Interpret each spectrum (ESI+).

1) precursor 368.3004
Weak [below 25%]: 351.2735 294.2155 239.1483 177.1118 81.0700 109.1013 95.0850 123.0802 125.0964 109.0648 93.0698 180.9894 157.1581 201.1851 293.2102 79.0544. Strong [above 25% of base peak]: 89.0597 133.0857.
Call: Likely formula C18H38O6 ([M+NH4]+, ion C18H42NO6+). Estimated probability 0.96. Eluted at 5.1 min.
Possible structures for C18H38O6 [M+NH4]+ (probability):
3,6,9,12,15-Pentaoxatricosan-1-ol, CCCCCCCCOCCOCCOCCOCCOCCO, p=0.36
not listed, p=0.64
Peak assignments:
m/z 351.2735 C18H39O6+
m/z 239.1483 C10H23O6+
m/z 177.1118 C8H17O4+
m/z 133.0857 C6H13O3+
m/z 125.0964 C8H13O+
m/z 109.1013 C8H13+
m/z 109.0648 C7H9O+
m/z 95.0850 C7H11+
m/z 93.0698 C7H9+
m/z 89.0597 C4H9O2+
m/z 81.0700 C6H9+

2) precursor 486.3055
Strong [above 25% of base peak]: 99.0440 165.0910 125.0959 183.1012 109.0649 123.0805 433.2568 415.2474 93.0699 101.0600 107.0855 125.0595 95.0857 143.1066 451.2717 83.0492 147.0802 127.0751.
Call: Likely formula C25H40O8 ([M+NH4]+, ion C25H44NO8+). Estimated probability 0.95. Eluted at 4.3 min.
Peak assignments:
m/z 433.2568 C25H37O6+
m/z 415.2474 C25H35O5+
m/z 183.1012 C10H15O3+
m/z 165.0910 C10H13O2+
m/z 147.0802 C10H11O+
m/z 143.1066 C8H15O2+
m/z 127.0751 C7H11O2+
m/z 125.0959 C8H13O+
m/z 125.0595 C7H9O2+
m/z 109.0649 C7H9O+
m/z 107.0855 C8H11+
m/z 101.0600 C5H9O2+
m/z 99.0440 C5H7O2+
m/z 95.0857 C7H11+
m/z 93.0699 C7H9+
m/z 83.0492 C5H7O+

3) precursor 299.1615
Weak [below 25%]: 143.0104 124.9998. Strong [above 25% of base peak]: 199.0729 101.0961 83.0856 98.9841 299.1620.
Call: Level 3: C12H27O6P | [M+H]+ | Bis(2-butoxyethyl) hydrogen phosphate or isomer | OP(=O)(OCCOCCCC)OCCOCCCC. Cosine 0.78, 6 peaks. Eluted at 6.1 min.
Peak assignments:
m/z 299.1620 C12H28O6P+ (precursor)
m/z 199.0729 C6H16O5P+
m/z 143.0104 C2H8O5P+
m/z 101.0961 C6H13O+
m/z 98.9841 H4O4P+
m/z 83.0856 C6H11+

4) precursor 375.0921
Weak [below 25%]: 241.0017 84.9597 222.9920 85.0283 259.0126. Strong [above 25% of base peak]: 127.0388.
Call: Likely formula C15H18O11 ([M+H]+, ion C15H19O11+). Estimated probability 0.95. Eluted at 1.7 min.
Possible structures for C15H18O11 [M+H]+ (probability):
Cc1occc(=O)c1OC1OC(COC(=O)CC(=O)O)C(O)C(O)C1O (in silico), p=0.20
not listed, p=0.80
Peak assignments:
m/z 127.0388 C6H7O3+
m/z 85.0283 C4H5O2+

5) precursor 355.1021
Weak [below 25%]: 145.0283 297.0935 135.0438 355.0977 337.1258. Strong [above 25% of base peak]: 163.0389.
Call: C16H18O9, seen as [M+H]+. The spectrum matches Chlorogenic Acid, O=C(C=Cc1ccc(O)c(O)c1)OC1CC(O)(C(=O)O)CC(O)C1O (MSI level 2). Could also be Cryptochlorogenic acid (O=C(C=Cc1ccc(O)c(O)c1)OC1C(O)CC(O)(C(=O)O)CC1O). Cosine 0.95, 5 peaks. Eluted at 1.9 min.
Peak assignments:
m/z 163.0389 C9H7O3+
m/z 145.0283 C9H5O2+
m/z 135.0438 C8H7O2+

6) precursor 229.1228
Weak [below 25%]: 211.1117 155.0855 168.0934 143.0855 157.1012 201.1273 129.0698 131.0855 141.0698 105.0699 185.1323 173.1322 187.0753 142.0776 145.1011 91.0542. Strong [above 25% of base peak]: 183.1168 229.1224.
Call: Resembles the [M+H-H2O]+ spectrum of 4-hydroxy-6-(hydroxymethyl)-10-methyl-3-methylidene-3a,4,5,8,9,11a-hexahydrocyclodeca[b]furan-2-one (C=C1C(=O)OC2C=C(C)CCC=C(CO)CC(O)C12, m/z 247.1329); the precursor differs by -H2O. Ion formula C15H17O2+. The scaffold is a hypothesis. Eluted at 3.7 min.
Peak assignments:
m/z 229.1224 C15H17O2+ (precursor)
m/z 211.1117 C15H15O+
m/z 201.1273 C14H17O+
m/z 183.1168 C14H15+
m/z 173.1322 C13H17+
m/z 168.0934 C13H12+•
m/z 157.1012 C12H13+
m/z 155.0855 C12H11+
m/z 145.1011 C11H13+
m/z 143.0855 C11H11+
m/z 141.0698 C11H9+
m/z 131.0855 C10H11+
m/z 129.0698 C10H9+
m/z 105.0699 C8H9+
m/z 91.0542 C7H7+

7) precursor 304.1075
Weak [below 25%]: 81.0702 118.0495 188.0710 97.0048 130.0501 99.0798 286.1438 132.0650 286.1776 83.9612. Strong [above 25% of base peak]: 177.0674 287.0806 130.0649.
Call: The ion is C9H24NO6P2+. Another ion of the same compound would help confirm this. Estimated probability 0.90. Eluted at 2.3 min.
Peak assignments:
m/z 287.0806 C9H21O6P2+
m/z 177.0674 C7H14O3P+
m/z 99.0798 C6H11O+
m/z 97.0048 CH6O3P+
m/z 81.0702 C6H9+

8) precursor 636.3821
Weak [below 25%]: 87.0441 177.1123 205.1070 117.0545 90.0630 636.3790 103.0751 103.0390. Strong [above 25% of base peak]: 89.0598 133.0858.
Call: Likely formula C27H54O15 ([M+NH4]+, ion C27H58NO15+). Estimated probability 0.97. Eluted at 3.2 min.
Possible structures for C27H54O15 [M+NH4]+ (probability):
O=C(O)CCOCCOCCOCCOCCOCCOCCOCCOCCOCCOCCOCCOCCO, p=0.18
COC(=O)COCCOCCOCCOCCOCCOCCOCCOCCOCCOCCOCCOCCO, p=0.13
O=COCCOCCOCCOCCOCCOCCOCCOCCOCCOCCOCCOCCOCCO (in silico), p=0.05
not listed, p=0.64
Peak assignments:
m/z 636.3790 C27H58NO15+ (precursor)
m/z 205.1070 C9H17O5+
m/z 177.1123 C8H17O4+
m/z 133.0858 C6H13O3+
m/z 117.0545 C5H9O3+
m/z 89.0598 C4H9O2+
m/z 87.0441 C4H7O2+

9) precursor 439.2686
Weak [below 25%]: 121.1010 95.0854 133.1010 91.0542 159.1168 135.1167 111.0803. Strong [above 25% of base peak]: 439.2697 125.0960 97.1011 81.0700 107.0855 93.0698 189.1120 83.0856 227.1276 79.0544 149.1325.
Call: Tentative composition C24H39O7+. Estimated probability 0.74. Eluted at 4.8 min.
Peak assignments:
m/z 439.2697 C24H39O7+ (precursor)
m/z 227.1276 C12H19O4+
m/z 189.1120 C9H17O4+
m/z 159.1168 C12H15+
m/z 149.1325 C11H17+
m/z 135.1167 C10H15+
m/z 133.1010 C10H13+
m/z 125.0960 C8H13O+
m/z 121.1010 C9H13+
m/z 111.0803 C7H11O+
m/z 107.0855 C8H11+
m/z 97.1011 C7H13+
m/z 95.0854 C7H11+
m/z 93.0698 C7H9+
m/z 91.0542 C7H7+
m/z 83.0856 C6H11+
m/z 81.0700 C6H9+
m/z 79.0544 C6H7+

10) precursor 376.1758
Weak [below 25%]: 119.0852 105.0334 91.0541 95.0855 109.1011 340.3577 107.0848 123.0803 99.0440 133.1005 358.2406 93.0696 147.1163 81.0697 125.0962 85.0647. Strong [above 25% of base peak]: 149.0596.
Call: The ion is C20H26NO6+. Estimated probability 1.00. Eluted at 5.5 min.
Peak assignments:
m/z 149.0596 C9H9O2+
m/z 147.1163 C11H15+
m/z 133.1005 C10H13+
m/z 125.0962 C8H13O+
m/z 119.0852 C9H11+
m/z 109.1011 C8H13+
m/z 107.0848 C8H11+
m/z 105.0334 C7H5O+
m/z 99.0440 C5H7O2+
m/z 95.0855 C7H11+
m/z 93.0696 C7H9+
m/z 91.0541 C7H7+
m/z 81.0697 C6H9+

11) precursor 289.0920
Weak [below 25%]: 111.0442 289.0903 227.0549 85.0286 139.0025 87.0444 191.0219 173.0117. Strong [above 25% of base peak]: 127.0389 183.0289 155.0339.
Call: The ion is C12H17O8+. Estimated probability 0.94. Eluted at 0.5 min.
Peak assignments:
m/z 289.0903 C12H17O8+ (precursor)
m/z 227.0549 C10H11O6+
m/z 183.0289 C8H7O5+
m/z 155.0339 C7H7O4+
m/z 127.0389 C6H7O3+
m/z 111.0442 C6H7O2+
m/z 85.0286 C4H5O2+

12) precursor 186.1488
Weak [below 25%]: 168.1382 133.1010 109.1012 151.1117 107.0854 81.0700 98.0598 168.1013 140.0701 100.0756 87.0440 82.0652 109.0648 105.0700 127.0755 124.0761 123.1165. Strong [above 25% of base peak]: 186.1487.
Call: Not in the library, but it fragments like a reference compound (NCC1(CC(=O)O)CC2CCC2C1) offset by +2.0157 = +H2. Likely C10H19NO2, observed as [M+H]+. Treat the relationship as a lead only. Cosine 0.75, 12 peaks. Eluted at 0.6 min.
Peak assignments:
m/z 186.1487 C10H20NO2+ (precursor)
m/z 168.1382 C10H18NO+
m/z 151.1117 C10H15O+
m/z 133.1010 C10H13+
m/z 123.1165 C9H15+
m/z 109.1012 C8H13+
m/z 109.0648 C7H9O+
m/z 107.0854 C8H11+
m/z 105.0700 C8H9+
m/z 82.0652 C5H8N+
m/z 81.0700 C6H9+

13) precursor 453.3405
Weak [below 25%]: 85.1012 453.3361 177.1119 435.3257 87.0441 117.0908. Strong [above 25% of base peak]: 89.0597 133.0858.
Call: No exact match. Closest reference: Laureth-5, CCCCCCCCCCCCOCCOCCOCCOCCOCCO ([M+H]+ 407.3367), shifted by +46.0055 (+CH2O2). So [M+H]+ of C23H48O8. Treat the relationship as a lead only. Eluted at 5.5 min.
Peak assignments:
m/z 177.1119 C8H17O4+
m/z 133.0858 C6H13O3+
m/z 117.0908 C6H13O2+
m/z 89.0597 C4H9O2+
m/z 87.0441 C4H7O2+
m/z 85.1012 C6H13+

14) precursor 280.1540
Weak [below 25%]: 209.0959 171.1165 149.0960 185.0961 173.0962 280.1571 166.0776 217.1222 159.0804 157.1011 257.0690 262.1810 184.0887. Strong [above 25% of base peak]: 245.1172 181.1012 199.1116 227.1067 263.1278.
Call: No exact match. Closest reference: Isolactarorufin, CC1(C)CC2C(C1)C(C)(O)C13CC1(COC3=O)C2O ([M+NH4]+ 284.1856), shifted by -4.0313 (-H4). Likely C15H18O4, observed as [M+NH4]+. The link is tentative. Eluted at 3.4 min.
Peak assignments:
m/z 280.1571 C15H22NO4+ (precursor)
m/z 263.1278 C15H19O4+
m/z 245.1172 C15H17O3+
m/z 227.1067 C15H15O2+
m/z 217.1222 C14H17O2+
m/z 209.0959 C15H13O+
m/z 199.1116 C14H15O+
m/z 185.0961 C13H13O+
m/z 181.1012 C14H13+
m/z 171.1165 C13H15+
m/z 166.0776 C13H10+•
m/z 157.1011 C12H13+

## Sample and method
Source given for the study: Homo sapiens
Mass spectrometer: Q Exactive
Preparation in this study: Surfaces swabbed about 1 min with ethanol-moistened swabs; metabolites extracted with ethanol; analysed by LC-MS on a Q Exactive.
Setting: house
Extract: ethanol
Material: surface swab
Data set: Homechem LCMS data
